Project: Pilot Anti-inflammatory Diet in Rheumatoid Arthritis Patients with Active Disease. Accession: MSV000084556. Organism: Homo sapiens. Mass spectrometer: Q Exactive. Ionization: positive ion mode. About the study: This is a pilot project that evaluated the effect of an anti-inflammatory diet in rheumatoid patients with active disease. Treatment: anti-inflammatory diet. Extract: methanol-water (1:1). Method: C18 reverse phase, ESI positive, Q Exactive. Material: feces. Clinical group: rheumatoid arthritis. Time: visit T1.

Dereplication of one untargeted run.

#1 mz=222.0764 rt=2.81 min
56.0501 1
84.0814 2
91.0547 2
102.0551 2
119.0491 1
121.0286 62 C7H5O2+
148.0755 4 C9H10NO+
163.0748 2
176.0705 25 C10H10NO2+
178.1601 1
194.0806 1
222.0761 100 precursor
Result: C11H12NO4+; most likely C11H11NO4 as [M+H]+. No structure assigned. Likely class: Carboxylic acids and derivatives.
Possible structures for C11H11NO4 [M+H]+ (probability): Vulnibactin 2, CC1OC(c2ccccc2O)=NC1C(=O)O (0.22) | CC1(C(=O)O)COC(c2ccccc2O)=N1 (0.22) | not listed (0.56)

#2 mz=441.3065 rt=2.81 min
70.0659 100 C4H8N+
72.0815 19 C4H10N+
83.0608 7 C4H7N2+
84.0451 8 C4H6NO+
84.0814 24 C5H10N+
86.0970 66 C5H12N+
116.0710 16 C5H10NO2+
120.0811 49 C8H10N+
129.1021 18 C6H13N2O+
132.1022 7 C6H14NO2+
136.0758 16 C8H10NO+
166.0861 25 C9H12NO2+
185.1648 10 C10H21N2O+
199.1805 14 C11H23N2O+
215.1393 75 C10H19N2O3+
229.1549 45 C11H21N2O3+
230.1297 10 C13H16N3O+
231.1131 9 C13H15N2O2+
Result: C22H41N4O5+; most likely C22H40N4O5 as [M+H]+. No structure assigned.

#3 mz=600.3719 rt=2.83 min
70.0657 11 C4H8N+
72.0814 37 C4H10N+
84.0813 9 C5H10N+
86.0970 81 C5H12N+
120.0809 8 C8H10N+
143.1180 80 C7H15N2O+
171.1128 100 C8H15N2O2+
197.1284 12 C10H17N2O2+
203.1394 9 C9H19N2O3+
211.1808 10 C12H23N2O+
228.1340 20 C10H18N3O3+
242.1499 63 C11H20N3O3+
270.1809 8 C13H24N3O3+
299.1721 15 C13H23N4O4+
313.2225 23
341.2181 15
412.2539 8
483.3266 8
Result: C27H50N7O8+; most likely C27H49N7O8 as [M+H]+. No structure assigned.

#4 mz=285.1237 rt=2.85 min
56.0502 2
70.0658 7 C4H8N+
84.0814 35 C5H10N+
86.0969 7
112.0760 100 C6H10NO+
116.9115 3
126.0917 3
130.0656 5 C9H8N+
158.0603 7 C10H8NO+
176.0702 2
186.0556 6 C11H8NO2+
229.0980 3
229.1216 4
239.1781 4
241.0974 4 C14H13N2O2+
257.1292 8 C15H17N2O2+
267.1115 4
285.1250 34 precursor
Result: Ion C16H17N2O3+; neutral C16H16N2O3, RDBE 10; structure open.

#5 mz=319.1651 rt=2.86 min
70.0658 9 C4H8N+
84.0813 11 C5H10N+
86.0970 28 C5H12N+
89.0601 11
124.0760 8 C7H10NO+
126.0915 16 C7H12NO+
134.0967 15 C9H12N+
148.0757 9 C9H10NO+
150.0913 11 C9H12NO+
164.0709 11 C9H10NO2+
166.0863 9 C9H12NO2+
194.1177 57 C11H16NO2+
195.0888 8 C10H13NO3+•
246.1364 12 C14H18N2O2+•
257.1646 56 C16H21N2O+
283.1444 8 C17H19N2O2+
301.1538 76 C17H21N2O3+
319.1669 100 precursor
Result: C17H23N2O4+; most likely C17H22N2O4 as [M+H]+. No structure assigned.
Possible structures for C17H22N2O4 [M+H]+ (probability): CCc1c(Cc2[nH]c(C(=O)O)c(C)c2CC)[nH]c(C(=O)O)c1C (0.21) | CCc1c(Cc2[nH]c(C(=O)O)c(CC)c2C)[nH]c(C(=O)O)c1C (0.03) | not listed (0.76)

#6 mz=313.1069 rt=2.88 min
119.0494 9 C8H7O+
121.0286 6 C7H5O2+
123.0445 3
147.0441 100 C9H7O2+
149.0598 61 C9H9O2+
159.0440 3
173.0599 5 C11H9O2+
201.0544 5 C12H9O3+
211.0753 9 C14H11O2+
219.0651 7 C12H11O4+
225.0911 3
249.0913 4 C17H13O2+
253.0859 19 C16H13O3+
267.1013 5 C17H15O3+
271.0963 11 C16H15O4+
277.0858 26 C18H13O3+
295.0964 43 C18H15O4+
313.1068 18 precursor
Result: Ion formula C18H17O5+; adduct and structure open.

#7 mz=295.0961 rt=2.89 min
121.0286 21 C7H5O2+
147.0443 4 C9H7O2+
149.0599 3
173.0598 4
201.0544 4
211.0753 30 C14H11O2+
221.0959 3
225.0905 4
235.0748 3
236.0836 2
249.0909 13 C17H13O2+
252.0783 2
253.0858 53 C16H13O3+
259.0754 2
267.1014 18 C17H15O3+
271.0966 3
277.0858 94 C18H13O3+
295.0964 100 precursor
Result: Ion formula C18H15O4+; adduct and structure open. Possibly an in-source product of 6.

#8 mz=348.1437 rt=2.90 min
70.0658 8
84.0815 6
86.0972 6
89.0605 7 C4H9O2+
95.0862 7 C7H11+
120.0815 5
121.0291 6 C7H5O2+
123.0444 9 C7H7O2+
133.0866 6 C6H13O3+
147.0441 20 C9H7O2+
149.0598 17 C9H9O2+
180.1027 6 C10H14NO2+
253.0861 17 C16H13O3+
267.1031 5 C17H15O3+
277.0859 37 C18H13O3+
295.0965 100 C18H15O4+
302.1784 19
313.1066 15 C18H17O5+
Result: C18H22NO6+; most likely C18H18O6 as [M+NH4]+. No structure assigned.
Possible structures for C18H18O6 [M+NH4]+ (probability): O=C(O)c1ccc(O)cc1CCCCc1cc(O)ccc1C(=O)O (0.07) | O=C(O)CCc1ccc(Oc2cc(CCC(=O)O)ccc2O)cc1 (0.04) | not listed (0.89)
